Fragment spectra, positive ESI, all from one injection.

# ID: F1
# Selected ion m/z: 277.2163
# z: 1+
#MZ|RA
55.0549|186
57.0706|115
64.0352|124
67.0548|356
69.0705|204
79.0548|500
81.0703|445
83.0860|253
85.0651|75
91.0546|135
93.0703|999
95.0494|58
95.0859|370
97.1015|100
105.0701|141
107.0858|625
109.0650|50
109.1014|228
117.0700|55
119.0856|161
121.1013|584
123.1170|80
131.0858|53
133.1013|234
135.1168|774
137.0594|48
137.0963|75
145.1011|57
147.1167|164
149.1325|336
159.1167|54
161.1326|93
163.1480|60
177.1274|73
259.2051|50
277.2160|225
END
FA 18:3;O, C18H30O3, [M+H-H2O]+ (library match). The places of the oxygens and of any double bond are not determined. Class: fatty acid. RT 6.2 min.
Assigned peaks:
  m/z 55.0549 C4H7+
  m/z 57.0706 C4H9+
  m/z 67.0548 C5H7+
  m/z 69.0705 C5H9+
  m/z 79.0548 C6H7+
  m/z 81.0703 C6H9+
  m/z 83.0860 C6H11+
  m/z 85.0651 C5H9O+
  m/z 91.0546 C7H7+
  m/z 93.0703 C7H9+
  m/z 95.0494 C6H7O+
  m/z 95.0859 C7H11+
  m/z 97.1015 C7H13+
  m/z 105.0701 C8H9+
  m/z 107.0858 C8H11+
  m/z 109.0650 C7H9O+
  m/z 109.1014 C8H13+
  m/z 117.0700 C9H9+
  m/z 119.0856 C9H11+
  m/z 123.1170 C9H15+
  m/z 131.0858 C10H11+
  m/z 137.0963 C9H13O+
  m/z 145.1011 C11H13+
  m/z 149.1325 C11H17+
  m/z 159.1167 C12H15+
  m/z 161.1326 C12H17+
  m/z 163.1480 C12H19+
  m/z 177.1274 C12H17O+
  m/z 259.2051 C18H27O+
  m/z 277.2160 C18H29O2+ precursor

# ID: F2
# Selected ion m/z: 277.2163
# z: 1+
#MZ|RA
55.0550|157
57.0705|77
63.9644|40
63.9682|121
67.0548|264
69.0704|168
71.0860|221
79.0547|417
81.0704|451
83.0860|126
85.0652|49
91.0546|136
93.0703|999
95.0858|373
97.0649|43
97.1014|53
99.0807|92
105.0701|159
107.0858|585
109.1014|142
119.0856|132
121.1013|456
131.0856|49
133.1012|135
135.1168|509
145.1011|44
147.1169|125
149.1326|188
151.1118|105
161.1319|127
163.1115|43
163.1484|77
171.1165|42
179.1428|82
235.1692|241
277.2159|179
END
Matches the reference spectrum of FA 18:3;O: C18H30O3, ion [M+H-H2O]+. Only the carbons, unsaturation and extra oxygens of the chain are known. RT 5.9 min.
Assigned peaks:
  m/z 55.0550 C4H7+
  m/z 57.0705 C4H9+
  m/z 67.0548 C5H7+
  m/z 69.0704 C5H9+
  m/z 79.0547 C6H7+
  m/z 81.0704 C6H9+
  m/z 83.0860 C6H11+
  m/z 85.0652 C5H9O+
  m/z 91.0546 C7H7+
  m/z 93.0703 C7H9+
  m/z 95.0858 C7H11+
  m/z 97.0649 C6H9O+
  m/z 97.1014 C7H13+
  m/z 105.0701 C8H9+
  m/z 107.0858 C8H11+
  m/z 109.1014 C8H13+
  m/z 119.0856 C9H11+
  m/z 131.0856 C10H11+
  m/z 145.1011 C11H13+
  m/z 149.1326 C11H17+
  m/z 161.1319 C12H17+
  m/z 163.1484 C12H19+
  m/z 235.1692 C15H23O2+
  m/z 277.2159 C18H29O2+ precursor

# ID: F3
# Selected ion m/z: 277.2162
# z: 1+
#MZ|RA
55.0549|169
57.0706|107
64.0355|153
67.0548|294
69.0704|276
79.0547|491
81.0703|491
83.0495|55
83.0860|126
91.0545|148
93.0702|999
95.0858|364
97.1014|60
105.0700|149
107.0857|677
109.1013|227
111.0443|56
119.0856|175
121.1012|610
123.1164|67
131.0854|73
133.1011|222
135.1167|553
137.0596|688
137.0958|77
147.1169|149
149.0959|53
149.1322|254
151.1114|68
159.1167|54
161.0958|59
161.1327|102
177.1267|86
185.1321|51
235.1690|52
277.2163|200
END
Lipid FA 18:3;O (C18H30O3, [M+H-H2O]+), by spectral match. (fatty acid). RT 6.2 min.
Assigned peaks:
  m/z 55.0549 C4H7+
  m/z 57.0706 C4H9+
  m/z 67.0548 C5H7+
  m/z 69.0704 C5H9+
  m/z 79.0547 C6H7+
  m/z 81.0703 C6H9+
  m/z 83.0495 C5H7O+
  m/z 83.0860 C6H11+
  m/z 91.0545 C7H7+
  m/z 93.0702 C7H9+
  m/z 95.0858 C7H11+
  m/z 97.1014 C7H13+
  m/z 105.0700 C8H9+
  m/z 107.0857 C8H11+
  m/z 109.1013 C8H13+
  m/z 119.0856 C9H11+
  m/z 123.1164 C9H15+
  m/z 131.0854 C10H11+
  m/z 137.0596 C8H9O2+
  m/z 149.1322 C11H17+
  m/z 159.1167 C12H15+
  m/z 161.1327 C12H17+
  m/z 235.1690 C15H23O2+
  m/z 277.2163 C18H29O2+ precursor

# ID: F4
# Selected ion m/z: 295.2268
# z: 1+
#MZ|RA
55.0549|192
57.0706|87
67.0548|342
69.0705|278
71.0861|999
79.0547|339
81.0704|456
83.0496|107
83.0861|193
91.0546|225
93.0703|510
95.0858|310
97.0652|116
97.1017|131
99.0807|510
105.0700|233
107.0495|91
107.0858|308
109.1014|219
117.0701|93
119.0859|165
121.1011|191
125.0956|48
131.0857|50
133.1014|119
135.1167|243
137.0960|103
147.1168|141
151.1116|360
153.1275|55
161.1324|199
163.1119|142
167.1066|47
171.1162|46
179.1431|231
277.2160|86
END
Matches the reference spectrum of FA 18:3;O: C18H30O3, ion [M+H]+. RT 5.9 min.
Assigned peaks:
  m/z 55.0549 C4H7+
  m/z 57.0706 C4H9+
  m/z 67.0548 C5H7+
  m/z 69.0705 C5H9+
  m/z 71.0861 C5H11+
  m/z 79.0547 C6H7+
  m/z 81.0704 C6H9+
  m/z 83.0496 C5H7O+
  m/z 83.0861 C6H11+
  m/z 91.0546 C7H7+
  m/z 93.0703 C7H9+
  m/z 95.0858 C7H11+
  m/z 97.0652 C6H9O+
  m/z 97.1017 C7H13+
  m/z 99.0807 C6H11O+
  m/z 105.0700 C8H9+
  m/z 107.0495 C7H7O+
  m/z 107.0858 C8H11+
  m/z 109.1014 C8H13+
  m/z 117.0701 C9H9+
  m/z 119.0859 C9H11+
  m/z 131.0857 C10H11+
  m/z 137.0960 C9H13O+
  m/z 151.1116 C10H15O+
  m/z 153.1275 C10H17O+
  m/z 161.1324 C12H17+
  m/z 163.1119 C11H15O+
  m/z 167.1066 C10H15O2+
  m/z 179.1431 C12H19O+
  m/z 277.2160 C18H29O2+

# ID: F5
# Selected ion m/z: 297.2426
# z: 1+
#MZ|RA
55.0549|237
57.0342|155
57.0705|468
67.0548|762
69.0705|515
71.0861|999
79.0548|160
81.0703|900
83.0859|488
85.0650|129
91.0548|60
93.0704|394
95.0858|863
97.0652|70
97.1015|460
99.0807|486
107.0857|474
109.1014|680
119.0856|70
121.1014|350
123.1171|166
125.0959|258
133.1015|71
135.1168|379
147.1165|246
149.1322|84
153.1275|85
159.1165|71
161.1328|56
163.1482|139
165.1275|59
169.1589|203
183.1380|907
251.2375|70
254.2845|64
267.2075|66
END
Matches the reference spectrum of FA 18:2;O: C18H32O3, ion [M+H]+. RT 6.3 min.
Assigned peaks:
  m/z 55.0549 C4H7+
  m/z 57.0705 C4H9+
  m/z 67.0548 C5H7+
  m/z 69.0705 C5H9+
  m/z 71.0861 C5H11+
  m/z 79.0548 C6H7+
  m/z 81.0703 C6H9+
  m/z 83.0859 C6H11+
  m/z 85.0650 C5H9O+
  m/z 91.0548 C7H7+
  m/z 93.0704 C7H9+
  m/z 95.0858 C7H11+
  m/z 97.0652 C6H9O+
  m/z 97.1015 C7H13+
  m/z 99.0807 C6H11O+
  m/z 107.0857 C8H11+
  m/z 109.1014 C8H13+
  m/z 119.0856 C9H11+
  m/z 123.1171 C9H15+
  m/z 125.0959 C8H13O+
  m/z 149.1322 C11H17+
  m/z 153.1275 C10H17O+
  m/z 159.1165 C12H15+
  m/z 161.1328 C12H17+
  m/z 163.1482 C12H19+

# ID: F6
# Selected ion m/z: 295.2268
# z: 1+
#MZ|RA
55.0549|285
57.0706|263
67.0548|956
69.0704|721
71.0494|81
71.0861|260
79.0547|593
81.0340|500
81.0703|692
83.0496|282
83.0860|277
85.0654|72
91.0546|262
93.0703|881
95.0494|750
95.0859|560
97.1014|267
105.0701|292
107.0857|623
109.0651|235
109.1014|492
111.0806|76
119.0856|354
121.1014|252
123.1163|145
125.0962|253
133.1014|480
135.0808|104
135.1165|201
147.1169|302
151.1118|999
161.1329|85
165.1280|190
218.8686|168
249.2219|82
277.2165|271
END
[M+H]+ of FA 18:3;O, C18H30O3; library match, given at the level the spectrum supports. Only the carbons, unsaturation and extra oxygens of the chain are known. RT 6.0 min.
Assigned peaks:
  m/z 55.0549 C4H7+
  m/z 57.0706 C4H9+
  m/z 67.0548 C5H7+
  m/z 69.0704 C5H9+
  m/z 71.0861 C5H11+
  m/z 79.0547 C6H7+
  m/z 81.0340 C5H5O+
  m/z 81.0703 C6H9+
  m/z 83.0496 C5H7O+
  m/z 83.0860 C6H11+
  m/z 91.0546 C7H7+
  m/z 93.0703 C7H9+
  m/z 95.0494 C6H7O+
  m/z 95.0859 C7H11+
  m/z 97.1014 C7H13+
  m/z 105.0701 C8H9+
  m/z 107.0857 C8H11+
  m/z 109.0651 C7H9O+
  m/z 109.1014 C8H13+
  m/z 111.0806 C7H11O+
  m/z 119.0856 C9H11+
  m/z 123.1163 C9H15+
  m/z 125.0962 C8H13O+
  m/z 135.0808 C9H11O+
  m/z 151.1118 C10H15O+
  m/z 161.1329 C12H17+
  m/z 165.1280 C11H17O+
  m/z 249.2219 C17H29O+
  m/z 277.2165 C18H29O2+

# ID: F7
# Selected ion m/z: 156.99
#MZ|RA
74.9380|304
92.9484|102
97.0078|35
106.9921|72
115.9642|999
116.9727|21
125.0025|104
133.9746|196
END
No annotation. RT 5.8 min.

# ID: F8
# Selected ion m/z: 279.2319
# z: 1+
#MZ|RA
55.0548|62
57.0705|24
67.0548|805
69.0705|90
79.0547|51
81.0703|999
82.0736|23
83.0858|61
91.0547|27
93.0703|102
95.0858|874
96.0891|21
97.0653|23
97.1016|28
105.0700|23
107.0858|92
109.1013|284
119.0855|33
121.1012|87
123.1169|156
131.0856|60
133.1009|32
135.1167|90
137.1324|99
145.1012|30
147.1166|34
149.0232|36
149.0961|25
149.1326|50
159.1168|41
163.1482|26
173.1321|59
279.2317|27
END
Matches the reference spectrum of FA 18:3: C18H30O2, ion [M+H]+. Belongs to fatty acid. RT 5.8 min.
Assigned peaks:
  m/z 55.0548 C4H7+
  m/z 67.0548 C5H7+
  m/z 69.0705 C5H9+
  m/z 79.0547 C6H7+
  m/z 81.0703 C6H9+
  m/z 83.0858 C6H11+
  m/z 93.0703 C7H9+
  m/z 95.0858 C7H11+
  m/z 97.0653 C6H9O+
  m/z 97.1016 C7H13+
  m/z 105.0700 C8H9+
  m/z 107.0858 C8H11+
  m/z 109.1013 C8H13+
  m/z 119.0855 C9H11+
  m/z 123.1169 C9H15+
  m/z 131.0856 C10H11+
  m/z 137.1324 C10H17+
  m/z 145.1012 C11H13+
  m/z 149.0961 C10H13O+
  m/z 149.1326 C11H17+
  m/z 163.1482 C12H19+
  m/z 279.2317 C18H31O2+ precursor

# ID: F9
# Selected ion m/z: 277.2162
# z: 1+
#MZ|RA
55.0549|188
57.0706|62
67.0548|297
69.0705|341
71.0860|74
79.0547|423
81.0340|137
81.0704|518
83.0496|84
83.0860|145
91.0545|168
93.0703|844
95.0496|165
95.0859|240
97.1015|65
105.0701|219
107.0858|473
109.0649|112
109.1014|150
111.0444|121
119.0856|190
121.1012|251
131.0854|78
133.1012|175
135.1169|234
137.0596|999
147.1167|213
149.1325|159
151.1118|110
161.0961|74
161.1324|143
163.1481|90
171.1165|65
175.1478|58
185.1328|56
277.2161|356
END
Level 4: C18H28O2 | [M+H]+. Co-elutes with F6, which gives this ion as a fragment: possibly formed in the source. RT 6.0 min.
Assigned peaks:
  m/z 55.0549 C4H7+
  m/z 57.0706 C4H9+
  m/z 67.0548 C5H7+
  m/z 69.0705 C5H9+
  m/z 71.0860 C5H11+
  m/z 79.0547 C6H7+
  m/z 81.0340 C5H5O+
  m/z 81.0704 C6H9+
  m/z 83.0496 C5H7O+
  m/z 83.0860 C6H11+
  m/z 91.0545 C7H7+
  m/z 93.0703 C7H9+
  m/z 95.0496 C6H7O+
  m/z 95.0859 C7H11+
  m/z 97.1015 C7H13+
  m/z 105.0701 C8H9+
  m/z 107.0858 C8H11+
  m/z 109.0649 C7H9O+
  m/z 109.1014 C8H13+
  m/z 111.0444 C6H7O2+
  m/z 119.0856 C9H11+
  m/z 131.0854 C10H11+
  m/z 137.0596 C8H9O2+
  m/z 149.1325 C11H17+
  m/z 151.1118 C10H15O+
  m/z 161.0961 C11H13O+
  m/z 161.1324 C12H17+
  m/z 163.1481 C12H19+
  m/z 175.1478 C13H19+
  m/z 277.2161 C18H29O2+ precursor

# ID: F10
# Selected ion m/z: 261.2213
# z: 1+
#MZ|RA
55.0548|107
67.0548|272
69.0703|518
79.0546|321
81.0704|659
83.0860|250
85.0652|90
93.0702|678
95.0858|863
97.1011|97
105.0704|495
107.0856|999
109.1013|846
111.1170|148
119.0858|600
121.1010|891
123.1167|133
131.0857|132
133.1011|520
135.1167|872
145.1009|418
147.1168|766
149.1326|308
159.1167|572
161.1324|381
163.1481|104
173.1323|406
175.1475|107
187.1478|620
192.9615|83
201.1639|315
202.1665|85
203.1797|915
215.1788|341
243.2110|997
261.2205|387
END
C18H30O2, seen as [M+H-H2O]+: FA 18:3. Belongs to fatty acid. RT 5.6 min.
Assigned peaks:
  m/z 55.0548 C4H7+
  m/z 67.0548 C5H7+
  m/z 69.0703 C5H9+
  m/z 79.0546 C6H7+
  m/z 81.0704 C6H9+
  m/z 83.0860 C6H11+
  m/z 93.0702 C7H9+
  m/z 95.0858 C7H11+
  m/z 105.0704 C8H9+
  m/z 107.0856 C8H11+
  m/z 109.1013 C8H13+
  m/z 119.0858 C9H11+
  m/z 123.1167 C9H15+
  m/z 131.0857 C10H11+
  m/z 145.1009 C11H13+
  m/z 149.1326 C11H17+
  m/z 159.1167 C12H15+
  m/z 161.1324 C12H17+
  m/z 163.1481 C12H19+
  m/z 173.1323 C13H17+
  m/z 175.1475 C13H19+
  m/z 187.1478 C14H19+
  m/z 201.1639 C15H21+
  m/z 203.1797 C15H23+
  m/z 215.1788 C16H23+
  m/z 243.2110 C18H27+
  m/z 261.2205 C18H29O+ precursor

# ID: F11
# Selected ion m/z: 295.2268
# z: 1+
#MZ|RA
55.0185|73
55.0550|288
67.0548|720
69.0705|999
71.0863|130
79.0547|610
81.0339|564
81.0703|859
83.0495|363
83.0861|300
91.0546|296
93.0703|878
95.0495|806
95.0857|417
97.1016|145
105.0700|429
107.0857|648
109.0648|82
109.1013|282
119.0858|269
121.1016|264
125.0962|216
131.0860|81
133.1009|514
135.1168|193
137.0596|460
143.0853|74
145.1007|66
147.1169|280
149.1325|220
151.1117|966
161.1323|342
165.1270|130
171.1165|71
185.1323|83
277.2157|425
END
Lipid FA 18:3;O (C18H30O3, [M+H]+), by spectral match. Belongs to fatty acid. RT 6.1 min.
Assigned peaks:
  m/z 55.0550 C4H7+
  m/z 67.0548 C5H7+
  m/z 69.0705 C5H9+
  m/z 71.0863 C5H11+
  m/z 79.0547 C6H7+
  m/z 81.0339 C5H5O+
  m/z 81.0703 C6H9+
  m/z 83.0495 C5H7O+
  m/z 83.0861 C6H11+
  m/z 91.0546 C7H7+
  m/z 93.0703 C7H9+
  m/z 95.0495 C6H7O+
  m/z 95.0857 C7H11+
  m/z 97.1016 C7H13+
  m/z 105.0700 C8H9+
  m/z 107.0857 C8H11+
  m/z 109.0648 C7H9O+
  m/z 109.1013 C8H13+
  m/z 119.0858 C9H11+
  m/z 125.0962 C8H13O+
  m/z 131.0860 C10H11+
  m/z 149.1325 C11H17+
  m/z 151.1117 C10H15O+
  m/z 161.1323 C12H17+
  m/z 165.1270 C11H17O+
  m/z 277.2157 C18H29O2+

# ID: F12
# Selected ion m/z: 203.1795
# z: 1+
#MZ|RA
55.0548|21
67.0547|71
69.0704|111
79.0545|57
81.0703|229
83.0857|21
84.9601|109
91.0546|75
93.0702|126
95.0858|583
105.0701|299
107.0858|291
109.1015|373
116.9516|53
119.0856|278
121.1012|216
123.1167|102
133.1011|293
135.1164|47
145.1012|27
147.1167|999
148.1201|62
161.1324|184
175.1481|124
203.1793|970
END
Unassigned. RT 5.8 min.

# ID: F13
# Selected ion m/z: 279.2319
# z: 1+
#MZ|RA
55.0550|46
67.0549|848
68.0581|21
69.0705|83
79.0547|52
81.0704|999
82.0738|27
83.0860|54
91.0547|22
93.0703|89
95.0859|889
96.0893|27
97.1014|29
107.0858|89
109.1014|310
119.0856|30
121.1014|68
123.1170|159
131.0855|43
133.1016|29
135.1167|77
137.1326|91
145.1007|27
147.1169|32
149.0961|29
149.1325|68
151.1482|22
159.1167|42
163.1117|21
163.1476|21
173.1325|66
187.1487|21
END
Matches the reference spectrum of FA 18:3: C18H30O2, ion [M+H]+. RT 5.7 min.
Assigned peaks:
  m/z 55.0550 C4H7+
  m/z 67.0549 C5H7+
  m/z 69.0705 C5H9+
  m/z 79.0547 C6H7+
  m/z 81.0704 C6H9+
  m/z 83.0860 C6H11+
  m/z 91.0547 C7H7+
  m/z 93.0703 C7H9+
  m/z 95.0859 C7H11+
  m/z 97.1014 C7H13+
  m/z 107.0858 C8H11+
  m/z 109.1014 C8H13+
  m/z 119.0856 C9H11+
  m/z 123.1170 C9H15+
  m/z 131.0855 C10H11+
  m/z 137.1326 C10H17+
  m/z 145.1007 C11H13+
  m/z 149.0961 C10H13O+
  m/z 149.1325 C11H17+
  m/z 151.1482 C11H19+
  m/z 163.1117 C11H15O+
  m/z 163.1476 C12H19+

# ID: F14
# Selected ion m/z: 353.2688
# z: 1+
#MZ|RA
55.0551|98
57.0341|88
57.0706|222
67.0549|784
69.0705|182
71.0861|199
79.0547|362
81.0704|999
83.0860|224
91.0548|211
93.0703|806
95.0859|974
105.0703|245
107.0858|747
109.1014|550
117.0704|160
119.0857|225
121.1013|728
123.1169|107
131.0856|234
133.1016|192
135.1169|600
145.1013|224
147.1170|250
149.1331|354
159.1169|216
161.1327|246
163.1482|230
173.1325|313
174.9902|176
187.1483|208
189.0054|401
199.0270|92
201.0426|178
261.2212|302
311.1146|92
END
C21H36O4, seen as [M+H]+: MG 18:3. Belongs to monoacylglycerol. RT 6.3 min.
Assigned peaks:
  m/z 55.0551 C4H7+
  m/z 57.0341 C3H5O+
  m/z 57.0706 C4H9+
  m/z 67.0549 C5H7+
  m/z 69.0705 C5H9+
  m/z 79.0547 C6H7+
  m/z 81.0704 C6H9+
  m/z 83.0860 C6H11+
  m/z 91.0548 C7H7+
  m/z 93.0703 C7H9+
  m/z 95.0859 C7H11+
  m/z 105.0703 C8H9+
  m/z 107.0858 C8H11+
  m/z 109.1014 C8H13+
  m/z 117.0704 C9H9+
  m/z 119.0857 C9H11+
  m/z 123.1169 C9H15+
  m/z 131.0856 C10H11+
  m/z 145.1013 C11H13+
  m/z 149.1331 C11H17+
  m/z 159.1169 C12H15+
  m/z 161.1327 C12H17+
  m/z 163.1482 C12H19+
  m/z 173.1325 C13H17+
  m/z 187.1483 C14H19+
  m/z 261.2212 C18H29O+

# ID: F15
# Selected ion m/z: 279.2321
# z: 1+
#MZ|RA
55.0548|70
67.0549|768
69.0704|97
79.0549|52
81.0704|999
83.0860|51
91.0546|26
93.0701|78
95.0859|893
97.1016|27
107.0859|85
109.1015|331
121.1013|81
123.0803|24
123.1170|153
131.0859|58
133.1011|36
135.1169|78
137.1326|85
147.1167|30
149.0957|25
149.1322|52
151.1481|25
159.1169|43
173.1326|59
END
C18H30O2, seen as [M+H]+: FA 18:3. Double-bond position and branching are not determined. RT 5.7 min.
Assigned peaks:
  m/z 55.0548 C4H7+
  m/z 67.0549 C5H7+
  m/z 69.0704 C5H9+
  m/z 79.0549 C6H7+
  m/z 81.0704 C6H9+
  m/z 83.0860 C6H11+
  m/z 91.0546 C7H7+
  m/z 93.0701 C7H9+
  m/z 95.0859 C7H11+
  m/z 97.1016 C7H13+
  m/z 107.0859 C8H11+
  m/z 109.1015 C8H13+
  m/z 123.0803 C8H11O+
  m/z 123.1170 C9H15+
  m/z 131.0859 C10H11+
  m/z 137.1326 C10H17+
  m/z 149.0957 C10H13O+
  m/z 149.1322 C11H17+
  m/z 151.1481 C11H19+

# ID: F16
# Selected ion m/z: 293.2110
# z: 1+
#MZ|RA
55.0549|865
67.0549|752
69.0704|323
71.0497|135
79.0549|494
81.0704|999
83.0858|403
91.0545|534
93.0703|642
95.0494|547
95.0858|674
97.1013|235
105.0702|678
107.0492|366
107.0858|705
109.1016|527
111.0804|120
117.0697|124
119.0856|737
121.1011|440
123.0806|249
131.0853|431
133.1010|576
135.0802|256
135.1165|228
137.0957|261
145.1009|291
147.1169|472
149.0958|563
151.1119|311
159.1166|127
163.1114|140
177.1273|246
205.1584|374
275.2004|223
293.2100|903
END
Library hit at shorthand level: FA 18:3;O2 | C18H30O4 | [M+H-H2O]+. Compound class: fatty acid. RT 5.7 min.
Assigned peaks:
  m/z 55.0549 C4H7+
  m/z 67.0549 C5H7+
  m/z 69.0704 C5H9+
  m/z 71.0497 C4H7O+
  m/z 79.0549 C6H7+
  m/z 81.0704 C6H9+
  m/z 83.0858 C6H11+
  m/z 91.0545 C7H7+
  m/z 93.0703 C7H9+
  m/z 95.0494 C6H7O+
  m/z 95.0858 C7H11+
  m/z 97.1013 C7H13+
  m/z 105.0702 C8H9+
  m/z 107.0492 C7H7O+
  m/z 107.0858 C8H11+
  m/z 109.1016 C8H13+
  m/z 111.0804 C7H11O+
  m/z 117.0697 C9H9+
  m/z 119.0856 C9H11+
  m/z 123.0806 C8H11O+
  m/z 131.0853 C10H11+
  m/z 135.0802 C9H11O+
  m/z 137.0957 C9H13O+
  m/z 145.1009 C11H13+
  m/z 149.0958 C10H13O+
  m/z 151.1119 C10H15O+
  m/z 159.1166 C12H15+
  m/z 163.1114 C11H15O+
  m/z 177.1273 C12H17O+
  m/z 275.2004 C18H27O2+
  m/z 293.2100 C18H29O3+ precursor

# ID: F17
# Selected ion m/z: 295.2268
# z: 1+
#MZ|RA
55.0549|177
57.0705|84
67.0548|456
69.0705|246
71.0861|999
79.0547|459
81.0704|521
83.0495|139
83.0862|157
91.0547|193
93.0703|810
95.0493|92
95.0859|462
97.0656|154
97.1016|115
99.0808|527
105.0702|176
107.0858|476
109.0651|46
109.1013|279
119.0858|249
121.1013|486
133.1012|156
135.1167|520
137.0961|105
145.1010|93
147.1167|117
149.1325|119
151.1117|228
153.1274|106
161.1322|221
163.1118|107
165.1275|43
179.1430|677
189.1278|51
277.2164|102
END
FA 18:3;O, C18H30O3, [M+H]+ (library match). (fatty acid). RT 5.8 min.
Assigned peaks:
  m/z 55.0549 C4H7+
  m/z 57.0705 C4H9+
  m/z 67.0548 C5H7+
  m/z 69.0705 C5H9+
  m/z 71.0861 C5H11+
  m/z 79.0547 C6H7+
  m/z 81.0704 C6H9+
  m/z 83.0495 C5H7O+
  m/z 83.0862 C6H11+
  m/z 91.0547 C7H7+
  m/z 93.0703 C7H9+
  m/z 95.0493 C6H7O+
  m/z 95.0859 C7H11+
  m/z 97.0656 C6H9O+
  m/z 97.1016 C7H13+
  m/z 99.0808 C6H11O+
  m/z 105.0702 C8H9+
  m/z 107.0858 C8H11+
  m/z 109.0651 C7H9O+
  m/z 109.1013 C8H13+
  m/z 119.0858 C9H11+
  m/z 137.0961 C9H13O+
  m/z 145.1010 C11H13+
  m/z 149.1325 C11H17+
  m/z 151.1117 C10H15O+
  m/z 153.1274 C10H17O+
  m/z 161.1322 C12H17+
  m/z 163.1118 C11H15O+
  m/z 179.1430 C12H19O+
  m/z 277.2164 C18H29O2+

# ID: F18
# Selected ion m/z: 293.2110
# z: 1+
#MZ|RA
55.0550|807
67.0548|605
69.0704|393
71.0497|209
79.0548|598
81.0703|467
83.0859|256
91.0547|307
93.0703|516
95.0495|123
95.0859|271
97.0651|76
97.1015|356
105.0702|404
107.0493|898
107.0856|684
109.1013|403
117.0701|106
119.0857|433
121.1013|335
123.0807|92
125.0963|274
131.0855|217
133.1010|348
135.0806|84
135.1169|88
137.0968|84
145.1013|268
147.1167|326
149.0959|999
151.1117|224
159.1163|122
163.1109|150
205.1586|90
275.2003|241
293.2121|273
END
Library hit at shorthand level: FA 18:4;O | C18H28O3 | [M+H]+. RT 5.8 min.
Assigned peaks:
  m/z 55.0550 C4H7+
  m/z 67.0548 C5H7+
  m/z 69.0704 C5H9+
  m/z 71.0497 C4H7O+
  m/z 79.0548 C6H7+
  m/z 81.0703 C6H9+
  m/z 83.0859 C6H11+
  m/z 91.0547 C7H7+
  m/z 93.0703 C7H9+
  m/z 95.0495 C6H7O+
  m/z 95.0859 C7H11+
  m/z 97.0651 C6H9O+
  m/z 97.1015 C7H13+
  m/z 105.0702 C8H9+
  m/z 107.0493 C7H7O+
  m/z 107.0856 C8H11+
  m/z 109.1013 C8H13+
  m/z 117.0701 C9H9+
  m/z 119.0857 C9H11+
  m/z 123.0807 C8H11O+
  m/z 125.0963 C8H13O+
  m/z 131.0855 C10H11+
  m/z 135.0806 C9H11O+
  m/z 137.0968 C9H13O+
  m/z 145.1013 C11H13+
  m/z 149.0959 C10H13O+
  m/z 151.1117 C10H15O+
  m/z 159.1163 C12H15+
  m/z 275.2003 C18H27O2+
  m/z 293.2121 C18H29O3+ precursor

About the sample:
Organism or sample type: Euphorbiaceae
Mass spectrometer: Q-Exactive Plus
Preparation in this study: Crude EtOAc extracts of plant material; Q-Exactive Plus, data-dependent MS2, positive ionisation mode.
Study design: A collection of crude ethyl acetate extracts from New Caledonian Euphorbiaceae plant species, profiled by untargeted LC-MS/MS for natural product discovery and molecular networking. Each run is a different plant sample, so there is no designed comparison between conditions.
Material: plant crude extract
Extract: ethyl acetate
Method: Q-Exactive Plus, ddMS2, positive mode
Setting: New Caledonia
Dataset: New Caledonian Euphorbiaceae part1
MassIVE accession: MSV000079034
